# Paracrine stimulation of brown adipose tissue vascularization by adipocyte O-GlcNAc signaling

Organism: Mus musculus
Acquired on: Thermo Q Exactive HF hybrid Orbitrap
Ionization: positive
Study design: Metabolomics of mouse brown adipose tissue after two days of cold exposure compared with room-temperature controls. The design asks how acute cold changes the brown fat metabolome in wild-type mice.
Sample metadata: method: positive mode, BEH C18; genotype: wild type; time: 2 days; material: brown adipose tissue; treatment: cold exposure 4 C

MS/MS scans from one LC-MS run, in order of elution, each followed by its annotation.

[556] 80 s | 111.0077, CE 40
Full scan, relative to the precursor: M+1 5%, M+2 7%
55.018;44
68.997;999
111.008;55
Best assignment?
The ion is C5H3O3+. Possibly formed in the source. (p = 0.95).
Peak assignments: 111.008 = precursor; 68.997 = C3HO2+; 55.018 = C3H3O+

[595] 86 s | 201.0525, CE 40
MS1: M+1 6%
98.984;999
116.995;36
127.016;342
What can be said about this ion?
Likely formula C5H13O6P ([M+H]+, ion C5H14O6P+). (p = 0.99).
Structure candidates for C5H13O6P [M+H]+, most likely first: 0.39 2,3-dihydroxypropyl ethyl hydrogen phosphate, CCOP(=O)(O)OCC(O)CO; 0.19 1,3-dihydroxypropan-2-yl ethyl hydrogen phosphate, CCOP(=O)(O)OC(CO)CO; 0.42 none of these
Peak assignments: 127.016 = C2H8O4P+; 98.984 = H4O4P+

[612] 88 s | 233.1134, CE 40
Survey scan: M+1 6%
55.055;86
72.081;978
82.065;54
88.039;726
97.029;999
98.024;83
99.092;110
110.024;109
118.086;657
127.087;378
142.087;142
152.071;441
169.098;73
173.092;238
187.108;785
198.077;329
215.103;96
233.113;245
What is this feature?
Level 3: related to the [M+H]+ ion of aspartylleucine, CC(C)CC(NC(=O)C(N)CC(=O)O)C(=O)O, with -CH2 (-14.0157 Da). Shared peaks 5, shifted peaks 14. That gives C9H16N2O5 ([M+H]+). The link is tentative.
Peak assignments: 233.113 = precursor; 215.103 = C9H15N2O4+; 198.077 = C9H12NO4+; 187.108 = C8H15N2O3+; 173.092 = C7H13N2O3+; 169.098 = C8H13N2O2+; 152.071 = C8H10NO2+; 142.087 = C7H12NO2+; 127.087 = C6H11N2O+; 118.086 = C5H12NO2+; 110.024 = C5H4NO2+; 99.092 = C5H11N2+; 98.024 = C4H4NO2+; 88.039 = C3H6NO2+; 72.081 = C4H10N+; 55.055 = C4H7+
